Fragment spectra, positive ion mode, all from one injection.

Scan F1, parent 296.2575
'279.2315': 999 "C18H31O2+ loss of NH3"
'127.1116': 487 "C8H15O+"
'135.1167': 258 "C10H15+"
'261.2211': 255 "C18H29O+ loss of H2O + NH3"
'109.1012': 231 "C8H13+"
'141.1273': 230 "C9H17O+"
'169.1222': 221 "C10H17O2+"
'296.2582': 208 "precursor"
'123.1167': 149 "C9H15+"
'121.1012': 145 "C9H13+"
'153.1273': 141 "C10H17O+"
'95.0855': 119 "C7H11+"
'119.0855': 108 "C9H11+"
'243.2105': 100 "C18H27+ loss of 2 H2O + NH3"
'181.1585': 82 "C12H21O+"
'183.1377': 80 "C11H19O2+"
'233.2260': 79 "C17H29+ loss of CH5NO2"
'251.2366': 74 "C17H31O+ loss of CH3NO"
ID: Composition C18H34NO2+; not identified further. Retention time: 12.5 min.

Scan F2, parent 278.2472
'278.2475': 999 "precursor"
'261.2212': 621 "C18H29O+ loss of NH3"
'243.2107': 230 "C18H27+ loss of H2O + NH3"
'163.1480': 101 "C12H19+"
'149.1324': 87 "C11H17+"
'177.1636': 79 "C13H21+"
'137.1324': 78 "C10H17+"
'95.0856': 78 "C7H11+"
'123.1168': 68 "C9H15+"
'109.1011': 66 "C8H13+"
'151.1481': 55 "C11H19+"
'233.2264': 50 "C17H29+ loss of CH3NO"
'135.1169': 48 "C10H15+"
'121.1011': 44 "C9H13+"
'173.1323': 39
'187.1483': 30
'161.1322': 30 "C12H17+"
'107.0856': 29 "C8H11+"
ID: Composition C18H32NO+; not identified further. Retention time: 12.6 min.

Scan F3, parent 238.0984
'238.0990': 999 "precursor"
'220.0883': 960 "C13H15ClN+ loss of H2O"
'207.0568': 810 "C12H12ClO+ loss of CH5N"
'179.0620': 700 "C11H12Cl+ loss of C2H5NO"
'125.0151': 639 "C7H6Cl+ chlorobenzyl"
'163.0307': 107 "C10H8Cl+ loss of C3H9NO"
'152.0259': 98 "C8H7ClN+ loss of C5H10O"
'189.0463': 86 "C12H10Cl+ loss of CH7NO"
'116.9678': 81
'221.1898': 46
'196.0393': 44
'203.1790': 43
'117.9712': 43
'195.0359': 28
'165.0098': 27
ID: Putatively Ketamine (C13H16ClNO, [M+H]+): CNC1(c2ccccc2Cl)CCCCC1=O No standard was run, so an isomer is possible. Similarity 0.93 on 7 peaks. Retention time: 12.8 min.

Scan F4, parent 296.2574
'279.2316': 999 "C18H31O2+ loss of NH3"
'233.2261': 919 "C17H29+ loss of CH5NO2"
'261.2212': 607 "C18H29O+ loss of H2O + NH3"
'135.1168': 448 "C10H15+"
'121.1012': 441 "C9H13+"
'95.0856': 381 "C7H11+"
'296.2583': 331 "precursor"
'243.2106': 324 "C18H27+ loss of 2 H2O + NH3"
'149.1324': 290 "C11H17+"
'109.1012': 276 "C8H13+"
'167.1430': 261 "C11H19O+"
'107.0855': 240 "C8H11+"
'137.1324': 210 "C10H17+"
'170.1175': 183 "C9H16NO2+"
'123.1168': 156 "C9H15+"
'93.0699': 145 "C7H9+"
'151.1480': 133 "C11H19+"
'153.1273': 115 "C10H17O+"
ID: Composition C18H34NO2+; not identified further. Retention time: 13.5 min.

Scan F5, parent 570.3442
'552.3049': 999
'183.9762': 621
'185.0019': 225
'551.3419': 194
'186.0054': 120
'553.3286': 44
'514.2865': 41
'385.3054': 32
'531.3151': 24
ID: Not annotated. Retention time: 13.8 min.

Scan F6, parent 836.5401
'651.5341': 999
'341.3040': 402 "C21H41O3+"
'375.1533': 197
'95.0855': 165 "C7H11+"
'354.2987': 150 "C21H40NO3+"
'207.9967': 134
'119.0848': 133 "C9H11+"
'531.2584': 126
'131.0847': 125 "C10H11+"
'184.0726': 120
'109.1010': 116 "C8H13+"
'91.0540': 94 "C7H7+"
'376.1548': 88
'749.5016': 87
'385.2743': 81 "C25H37O3+"
'638.9144': 80
'107.0847': 79 "C8H11+"
'296.7450': 79
ID: Fragments are those of a phosphatidylserine. Mass fits PS 40:6, C46H78NO10P, as [M+H]+. Only the total of carbons and double bonds is known. Retention time: 14.0 min.

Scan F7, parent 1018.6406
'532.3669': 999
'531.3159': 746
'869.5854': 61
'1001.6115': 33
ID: Not annotated. Retention time: 14.3 min.

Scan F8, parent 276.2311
'241.1948': 999 "C18H25+ loss of H2O + NH3"
'259.2054': 738 "C18H27O+ loss of NH3"
'161.1322': 685 "C12H17+"
'276.2317': 683 "precursor"
'159.1167': 464 "C12H15+"
'105.0698': 366 "C8H9+"
'173.1322': 354 "C13H17+"
'185.1321': 276
'147.1167': 238 "C11H15+"
'119.0854': 235 "C9H11+"
'199.1478': 194 "C15H19+ loss of C3H11NO"
'133.1010': 173 "C10H13+"
'145.1010': 172 "C11H13+"
'171.1165': 116
'117.0697': 108 "C9H9+"
'131.0853': 81 "C10H11+"
'99.0804': 72 "C6H11O+"
'125.0960': 65 "C8H13O+"
ID: Composition C18H30NO+; not identified further. Retention time: 14.5 min.

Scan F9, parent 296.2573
'279.2319': 999 "C18H31O2+ loss of NH3"
'233.2261': 585 "C17H29+ loss of CH5NO2"
'296.2585': 471 "precursor"
'261.2212': 466 "C18H29O+ loss of H2O + NH3"
'141.1273': 354 "C9H17O+"
'121.1012': 347 "C9H13+"
'243.2106': 239 "C18H27+ loss of 2 H2O + NH3"
'135.1168': 230 "C10H15+"
'123.1168': 169 "C9H15+"
'95.0856': 159 "C7H11+"
'149.1324': 148 "C11H17+"
'109.1012': 130 "C8H13+"
'167.1430': 124 "C11H19O+"
'183.1377': 104 "C11H19O2+"
'251.2366': 96 "C17H31O+ loss of CH3NO"
'137.1324': 95 "C10H17+"
'107.0855': 86 "C8H11+"
'151.1481': 68 "C11H19+"
ID: Composition C18H34NO2+; not identified further. Retention time: 14.7 min.

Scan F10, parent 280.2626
'280.2629': 999 "precursor"
'263.2366': 675 "C18H31O+ loss of NH3"
'245.2259': 511 "C18H29+ loss of H2O + NH3"
'95.0855': 121 "C7H11+"
'109.1011': 119 "C8H13+"
'123.1167': 84 "C9H15+"
'149.1323': 72 "C11H17+"
'179.1792': 69 "C13H23+"
'133.1010': 66 "C10H13+"
'165.1635': 64 "C12H21+"
'161.1321': 64
'135.1166': 62 "C10H15+"
'163.1478': 59 "C12H19+"
'121.1011': 59 "C9H13+"
'128.1068': 58 "C7H14NO+"
'114.0912': 58 "C6H12NO+"
'147.1166': 56 "C11H15+"
'97.1011': 53 "C7H13+"
ID: Composition C18H34NO+; not identified further. Retention time: 15.0 min.

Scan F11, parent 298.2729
'155.1429': 999 "C10H19O+"
'263.2368': 940 "C18H31O+ loss of H2O + NH3"
'245.2260': 939 "C18H29+ loss of 2 H2O + NH3"
'281.2473': 845 "C18H33O2+ loss of NH3"
'95.0855': 765 "C7H11+"
'253.2522': 600 "C17H33O+ loss of CH3NO"
'97.1012': 572 "C7H13+"
'109.1011': 508 "C8H13+"
'298.2736': 416 "precursor"
'123.1167': 381 "C9H15+"
'137.1323': 343 "C10H17+"
'111.1168': 334 "C8H15+"
'235.2418': 268 "C17H31+ loss of CH5NO2"
'161.1323': 238 "C12H17+"
'133.1011': 230 "C10H13+"
'147.1167': 215 "C11H15+"
'165.1272': 205
'163.1479': 188 "C12H19+"
ID: Composition C18H36NO2+; not identified further. Class: Fatty Acyls. Retention time: 15.1 min.
Candidates for C18H35NO2 [M+H]+, with the chance of each: 0.13 CCCCCCCCCC(=O)CCCCCCCC(N)=O (in silico); 0.03 10-oxooctadecanamide, CCCCCCCCC(=O)CCCCCCCCC(N)=O; 0.84 something else

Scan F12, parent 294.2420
'277.2158': 999 "C18H29O2+ loss of NH3"
'294.2419': 484 "precursor"
'179.1428': 468 "C12H19O+"
'165.1271': 439 "C11H17O+"
'137.0959': 230 "C9H13O+"
'133.1010': 209 "C10H13+"
'95.0854': 205 "C7H11+"
'121.1010': 192 "C9H13+"
'109.1010': 188 "C8H13+"
'193.1585': 182 "C13H21O+"
'151.1114': 175 "C10H15O+"
'107.0854': 174 "C8H11+"
'119.0852': 173 "C9H11+"
'135.1167': 171 "C10H15+"
'259.2051': 161 "C18H27O+ loss of H2O + NH3"
'125.0957': 158 "C8H13O+"
'93.0698': 155 "C7H9+"
'276.2316': 141 "C18H30NO+ loss of H2O"
ID: Composition C18H32NO2+; not identified further. Retention time: 15.9 min.

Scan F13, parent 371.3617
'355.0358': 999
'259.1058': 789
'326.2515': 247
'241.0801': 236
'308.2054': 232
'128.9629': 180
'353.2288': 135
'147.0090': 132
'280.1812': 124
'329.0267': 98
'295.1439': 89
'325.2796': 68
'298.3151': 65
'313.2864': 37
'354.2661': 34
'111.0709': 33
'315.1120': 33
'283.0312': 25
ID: Not annotated. Retention time: 16.0 min.

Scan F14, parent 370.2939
'227.1274': 999 "C12H19O4+"
'165.0907': 740 "C10H13O2+"
'121.0646': 644 "C8H9O+"
'133.0856': 267
'328.0807': 241
'195.0357': 219
'139.0753': 84 "C8H11O2+"
'209.1171': 55
'314.0015': 47
'327.0761': 47
'116.9679': 47
'106.0863': 45
'128.9530': 45
'217.2146': 37
'314.9940': 34
'291.2303': 33
'147.0797': 32
'247.7287': 32
ID: Ion C21H40NO4+, likely [M+NH4]+ of C21H36O4; structure open. Retention time: 17.0 min.

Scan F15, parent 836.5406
'651.5335': 999
'341.3043': 503 "C21H41O3+"
'95.0856': 195 "C7H11+"
'93.0699': 187 "C7H9+"
'91.0544': 171 "C7H7+"
'749.5035': 156
'119.0851': 153 "C9H11+"
'109.1006': 151 "C8H13+"
'131.0854': 137 "C10H11+"
'159.1145': 120
'184.0736': 118
'145.1008': 108 "C11H13+"
'207.9978': 98
'354.3025': 83
'171.1162': 79 "C13H15+"
'205.2178': 76
'738.5933': 74
'173.1318': 71 "C13H17+"
ID: Lipid: PS 40:6 (C46H78NO10P, [M+H]+). Only the total of carbons and double bonds is known. Retention time: 17.6 min.

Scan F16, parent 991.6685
'496.3394': 999
'184.0731': 955 "C5H15NO4P+"
'104.1070': 701 "C5H14NO+"
'478.3291': 200
'258.1098': 28
'313.2732': 26
ID: Composition C48H101N2O14P2+; not identified further. Retention time: 17.7 min.

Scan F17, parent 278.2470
'261.2209': 999 "C18H29O+ loss of NH3"
'278.2473': 986 "precursor"
'243.2105': 419 "C18H27+ loss of H2O + NH3"
'123.1167': 194 "C9H15+"
'109.1011': 182 "C8H13+"
'95.0855': 178 "C7H11+"
'163.1479': 138 "C12H19+"
'149.1323': 122 "C11H17+"
'137.1322': 113 "C10H17+"
'135.1167': 107 "C10H15+"
'177.1635': 99 "C13H21+"
'121.1011': 89 "C9H13+"
'173.1322': 78
'187.1478': 65
'161.1323': 60 "C12H17+"
'151.1480': 59 "C11H19+"
'147.1167': 56 "C11H15+"
'107.0854': 56 "C8H11+"
ID: Composition C18H32NO+; not identified further. Retention time: 18.2 min.

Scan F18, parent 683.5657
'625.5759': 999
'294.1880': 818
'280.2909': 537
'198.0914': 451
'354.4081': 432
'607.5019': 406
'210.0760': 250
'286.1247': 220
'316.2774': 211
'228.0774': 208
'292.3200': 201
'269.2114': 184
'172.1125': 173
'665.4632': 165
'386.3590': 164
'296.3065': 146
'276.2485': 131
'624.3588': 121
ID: Not annotated. Retention time: 19.0 min.

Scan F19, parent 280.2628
'280.2631': 999 "precursor"
'263.2371': 275 "C18H31O+ loss of NH3"
'245.2262': 199 "C18H29+ loss of H2O + NH3"
'109.1011': 41 "C8H13+"
'95.0855': 40 "C7H11+"
'97.1011': 37 "C7H13+"
'123.1166': 30 "C9H15+"
'165.1635': 28 "C12H21+"
'147.1167': 28 "C11H15+"
'149.1323': 26 "C11H17+"
'175.1479': 26
'133.1010': 26 "C10H13+"
'128.1068': 24 "C7H14NO+"
'163.1479': 24 "C12H19+"
'114.0912': 23 "C6H12NO+"
'161.1323': 23
'135.1166': 22 "C10H15+"
'151.1480': 22 "C11H19+"
ID: Composition C18H34NO+; not identified further. Retention time: 19.1 min.

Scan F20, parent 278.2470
'278.2477': 999 "precursor"
'261.2212': 903 "C18H29O+ loss of NH3"
'243.2106': 457 "C18H27+ loss of H2O + NH3"
'95.0855': 168 "C7H11+"
'109.1012': 154 "C8H13+"
'163.1481': 141 "C12H19+"
'123.1168': 133 "C9H15+"
'177.1636': 115 "C13H21+"
'149.1324': 112 "C11H17+"
'137.1324': 102 "C10H17+"
'135.1167': 98 "C10H15+"
'121.1012': 95 "C9H13+"
'173.1324': 86
'151.1481': 68 "C11H19+"
'233.2262': 63 "C17H29+ loss of CH3NO"
'147.1168': 60 "C11H15+"
'161.1324': 58 "C12H17+"
'187.1480': 55
ID: Composition C18H32NO+; not identified further. Retention time: 19.3 min.

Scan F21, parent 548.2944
'461.2627': 999 "C21H43NaO7P+ loss of C3H5NO2"
'341.3042': 358 "C21H41O3+"
'207.9976': 298 "C3H8NNaO6P+"
'443.2523': 259 "C21H41NaO6P+"
'184.0730': 174
'548.2945': 147 "precursor"
'120.9659': 75
'195.0024': 48 "C3H9NaO6P+"
'189.9872': 37
'176.9921': 32
'381.2967': 28
'282.0343': 21
ID: [M+Na]+ of LPS 18:0, C24H48NO9P. Retention time: 19.6 min.

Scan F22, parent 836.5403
'651.5325': 999
'341.3043': 480 "C21H41O3+"
'184.0731': 413
'95.0855': 172 "C7H11+"
'749.4914': 148
'207.9991': 125
'354.2978': 122
'119.0852': 118 "C9H11+"
'91.0540': 111 "C7H7+"
'145.1011': 99 "C11H13+"
'311.2340': 94 "C15H36O4P+"
'117.0698': 91 "C9H9+"
'105.0700': 90 "C8H9+"
'738.5538': 87
'199.1458': 83
'157.1007': 82 "C12H13+"
'267.2704': 79
'107.0856': 79 "C8H11+"
ID: Fragments are those of a phosphatidylserine. Mass fits PS 40:6, C46H78NO10P, as [M+H]+. Retention time: 19.7 min.

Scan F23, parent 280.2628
'280.2633': 999 "precursor"
'263.2373': 452 "C18H31O+ loss of NH3"
'245.2263': 300 "C18H29+ loss of H2O + NH3"
'109.1011': 62 "C8H13+"
'95.0855': 60 "C7H11+"
'165.1636': 43 "C12H21+"
'123.1168': 42 "C9H15+"
'97.1011': 41 "C7H13+"
'149.1323': 39 "C11H17+"
'163.1479': 38 "C12H19+"
'114.0913': 36 "C6H12NO+"
'161.1324': 34
'128.1069': 34 "C7H14NO+"
'147.1167': 34 "C11H15+"
'175.1479': 34
'135.1167': 34 "C10H15+"
'179.1793': 32 "C13H23+"
'151.1479': 32 "C11H19+"
ID: Composition C18H34NO+; not identified further. Retention time: 20.2 min.

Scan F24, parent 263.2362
'263.2367': 999 "precursor"
'245.2260': 204 "C18H29+ loss of H2O"
'95.0855': 134 "C7H11+"
'109.1011': 122 "C8H13+"
'123.1167': 85 "C9H15+"
'137.1322': 48 "C10H17+"
'121.1011': 43 "C9H13+"
'149.1323': 38 "C11H17+"
'161.1322': 36 "C12H17+"
'165.1636': 36 "C12H21+ loss of C6H10O"
'133.1010': 35 "C10H13+"
'151.1479': 35 "C11H19+"
'163.1478': 35 "C12H19+"
'135.1167': 34 "C10H15+"
'147.1166': 33 "C11H15+"
'175.1479': 32 "C13H19+ loss of C5H12O"
'107.0855': 23 "C8H11+"
'189.1635': 19 "C14H21+ loss of C4H10O"
ID: Composition C18H31O+; not identified further. Retention time: 21.9 min.

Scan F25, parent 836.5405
'184.0730': 999
'651.5326': 376
'341.3043': 214 "C21H41O3+"
'95.0854': 94 "C7H11+"
'109.1010': 72 "C8H13+"
'119.0849': 61 "C9H11+"
'836.5322': 58
'105.0698': 57 "C8H9+"
'91.0542': 54 "C7H7+"
'93.0699': 54 "C7H9+"
'207.9978': 53
'695.4833': 45 "C36H72O10P+"
'145.1009': 40 "C11H13+"
'131.0849': 40
'385.2739': 36
'117.0696': 35
'398.2681': 33
'223.0793': 31
ID: Lipid: PS 40:6 (C46H78NO10P, [M+H]+). Retention time: 23.0 min.

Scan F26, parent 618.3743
'477.3564': 999 "C29H49O5+"
'137.0594': 713 "C8H9O2+"
'341.3042': 120 "C21H41O3+"
'109.1010': 63 "C8H13+"
'109.0648': 62 "C7H9O+"
'95.0855': 58 "C7H11+"
'180.1011': 52 "C10H14NO2+"
'123.1169': 50 "C9H15+"
'193.0865': 46 "C11H13O3+"
'237.1122': 40
'395.3118': 39
'97.1009': 37
'267.2648': 36
'408.7077': 22
'409.7791': 21
'112.1511': 21
'247.2894': 20
'344.0529': 20
ID: Composition C31H57NO9P+; not identified further. Class: Glycerophospholipids. Retention time: 23.2 min.

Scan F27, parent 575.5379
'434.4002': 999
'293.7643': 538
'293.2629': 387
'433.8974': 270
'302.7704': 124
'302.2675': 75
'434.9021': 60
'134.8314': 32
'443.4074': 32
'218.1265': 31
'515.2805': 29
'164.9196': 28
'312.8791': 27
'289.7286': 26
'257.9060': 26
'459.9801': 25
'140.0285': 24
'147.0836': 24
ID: Unassigned. Retention time: 24.1 min.

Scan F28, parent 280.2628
'280.2630': 999 "precursor"
'263.2367': 584 "C18H31O+ loss of NH3"
'245.2260': 385 "C18H29+ loss of H2O + NH3"
'95.0855': 76 "C7H11+"
'109.1011': 75 "C8H13+"
'165.1635': 56 "C12H21+"
'123.1167': 56 "C9H15+"
'179.1792': 51 "C13H23+"
'149.1324': 50 "C11H17+"
'128.1068': 46 "C7H14NO+"
'135.1167': 44 "C10H15+"
'151.1480': 44 "C11H19+"
'114.0913': 41 "C6H12NO+"
'142.1224': 40 "C8H16NO+"
'147.1167': 39 "C11H15+"
'121.1011': 38 "C9H13+"
'163.1480': 38 "C12H19+"
'137.1323': 36 "C10H17+"
ID: Composition C18H34NO+; not identified further. Retention time: 24.4 min.

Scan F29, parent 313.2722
'313.2733': 999 "precursor"
'257.2473': 86 "C16H33O2+ loss of C3H4O"
'95.0855': 62 "C7H11+"
'109.1011': 47 "C8H13+"
'239.2366': 36 "C16H31O+ loss of C3H6O2"
'123.1167': 25 "C9H15+"
'97.1011': 22 "C7H13+"
'137.1325': 14 "C10H17+"
'111.1167': 10 "C8H15+"
'103.0753': 8 "C5H11O2+"
'151.1485': 7 "C11H19+"
'221.2258': 7 "C16H29+ loss of C3H8O3"
'254.2551': 5
ID: Composition C19H37O3+; not identified further. Retention time: 24.5 min.

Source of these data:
Organism: Mus musculus
Acquired on: LTQ Orbitrap Velos
Time: 1 days
Extract: MPLEx chloroform/methanol, lipid phase
Material: brain cortex
Treatment: mock (PBS)
Strain: C57BL/6J
Method: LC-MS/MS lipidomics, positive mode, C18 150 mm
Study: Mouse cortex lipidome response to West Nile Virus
